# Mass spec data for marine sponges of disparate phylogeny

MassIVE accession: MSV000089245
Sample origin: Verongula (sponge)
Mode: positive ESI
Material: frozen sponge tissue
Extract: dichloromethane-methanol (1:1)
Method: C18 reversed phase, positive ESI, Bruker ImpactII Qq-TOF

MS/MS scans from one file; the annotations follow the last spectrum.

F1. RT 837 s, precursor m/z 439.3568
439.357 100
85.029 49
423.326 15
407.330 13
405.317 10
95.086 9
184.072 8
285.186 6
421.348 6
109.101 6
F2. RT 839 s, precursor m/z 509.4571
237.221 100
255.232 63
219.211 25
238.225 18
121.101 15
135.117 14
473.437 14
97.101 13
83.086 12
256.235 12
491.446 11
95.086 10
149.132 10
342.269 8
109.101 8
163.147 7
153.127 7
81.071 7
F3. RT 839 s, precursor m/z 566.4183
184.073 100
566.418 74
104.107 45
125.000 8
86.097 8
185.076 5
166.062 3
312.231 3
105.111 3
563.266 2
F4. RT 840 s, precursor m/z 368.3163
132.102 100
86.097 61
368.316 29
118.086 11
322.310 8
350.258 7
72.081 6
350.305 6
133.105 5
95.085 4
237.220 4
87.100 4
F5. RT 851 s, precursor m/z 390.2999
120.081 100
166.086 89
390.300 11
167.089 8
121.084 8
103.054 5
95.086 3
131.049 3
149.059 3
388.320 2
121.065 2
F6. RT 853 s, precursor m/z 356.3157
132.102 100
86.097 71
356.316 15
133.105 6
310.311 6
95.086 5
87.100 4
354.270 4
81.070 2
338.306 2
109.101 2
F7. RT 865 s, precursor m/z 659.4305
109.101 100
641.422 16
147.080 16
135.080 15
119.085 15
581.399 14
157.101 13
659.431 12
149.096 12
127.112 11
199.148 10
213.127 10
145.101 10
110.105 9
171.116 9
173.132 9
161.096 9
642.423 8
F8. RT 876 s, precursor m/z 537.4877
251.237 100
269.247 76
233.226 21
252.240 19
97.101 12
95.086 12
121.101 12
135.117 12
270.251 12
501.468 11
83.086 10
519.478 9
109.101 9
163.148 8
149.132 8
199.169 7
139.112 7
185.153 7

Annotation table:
F1 (439.3568): Tentative composition C30H47O2+. Confidence 0.50.
Peak formulas, by exact mass: 85.029 = C4H5O2+; 95.086 = C7H11+; 109.101 = C8H13+; 285.186 = C19H25O2+; 405.317 = C29H41O+ (CH6O lost); 407.330 = C29H43O+ (CH4O lost); 421.348 = C30H45O+ (H2O lost); 423.326 = C29H43O2+ (CH4 lost); 439.357 = C30H47O2+ precursor
F2 (509.4571): Ion formula C32H61O4+; adduct and structure open. Confidence 1.00.
Peak formulas, by exact mass: 81.071 = C6H9+; 83.086 = C6H11+; 95.086 = C7H11+; 97.101 = C7H13+; 109.101 = C8H13+; 121.101 = C9H13+; 135.117 = C10H15+; 149.132 = C11H17+; 153.127 = C10H17O+; 163.147 = C12H19+; 219.211 = C16H27+; 237.221 = C16H29O+; 255.232 = C16H31O2+; 473.437 = C32H57O2+ (2 H2O lost); 491.446 = C32H59O3+ (H2O lost)
F3 (566.4183): [M+H]+ of LPC 21:0, C29H60NO7P (rule-based lipid annotation).
Peak formulas, by exact mass: 86.097 = C5H12N+; 104.107 = C5H14NO+; 125.000 = C2H6O4P+; 184.073 = C5H15NO4P+; 566.418 = C29H61NO7P+ precursor
F4 (368.3163): FA 16:1 amide of leucine, C22H41NO3, [M+H]+ (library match).
Peak formulas, by exact mass: 86.097 = C5H12N+; 95.085 = C7H11+; 132.102 = C6H14NO2+; 237.220 = C16H29O+; 322.310 = C21H40NO+ (CH2O2 lost); 350.305 = C22H40NO2+ (H2O lost); 368.316 = C22H42NO3+ precursor
F5 (390.2999): Phe-C15:0, C24H39NO3, [M+H]+, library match (level 2). SMILES CCCCCCCCCCCCCCC(=O)NC(Cc1ccccc1)C(=O)O Chain, branch and double-bond positions are not determined.
Peak formulas, by exact mass: 95.086 = C7H11+; 103.054 = C8H7+; 120.081 = C8H10N+; 131.049 = C9H7O+; 149.059 = C9H9O2+; 166.086 = C9H12NO2+; 390.300 = C24H40NO3+ precursor
F6 (356.3157): C21H41NO3, [M+H]+, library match (level 2). SMILES CCCCCCCCCCCCCCC(=O)NC(CC(C)C)C(=O)O Chain, branch and double-bond positions are not determined.
Peak formulas, by exact mass: 81.070 = C6H9+; 86.097 = C5H12N+; 95.086 = C7H11+; 109.101 = C8H13+; 132.102 = C6H14NO2+; 356.316 = C21H42NO3+ precursor
F7 (659.4305): [M+H]+ of Fucoxanthin (C42H58O6); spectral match. CC(=O)OC1CC(C)(C)C(=C=CC(C)=CC=CC(C)=CC=CC=C(C)C=CC=C(C)C(=O)CC23OC2(C)CC(O)CC3(C)C)C(C)(O)C1 Stereochemistry is not determined. Belongs to Lipids and lipid-like molecules > Prenol lipids.
Peak formulas, by exact mass: 109.101 = C8H13+; 119.085 = C9H11+; 127.112 = C8H15O+; 135.080 = C9H11O+; 145.101 = C11H13+; 147.080 = C10H11O+; 149.096 = C10H13O+; 157.101 = C12H13+; 161.096 = C11H13O+; 171.116 = C13H15+; 173.132 = C13H17+; 199.148 = C15H19+; 213.127 = C15H17O+; 659.431 = C42H59O6+ precursor
F8 (537.4877): Ion formula C34H65O4+; adduct and structure open. Class: Fatty Acyls. Confidence 1.00.
Peak formulas, by exact mass: 83.086 = C6H11+; 95.086 = C7H11+; 97.101 = C7H13+; 109.101 = C8H13+; 121.101 = C9H13+; 135.117 = C10H15+; 139.112 = C9H15O+; 149.132 = C11H17+; 163.148 = C12H19+; 185.153 = C11H21O2+; 199.169 = C12H23O2+; 233.226 = C17H29+; 251.237 = C17H31O+; 269.247 = C17H33O2+; 501.468 = C34H61O2+ (2 H2O lost); 519.478 = C34H63O3+ (H2O lost)
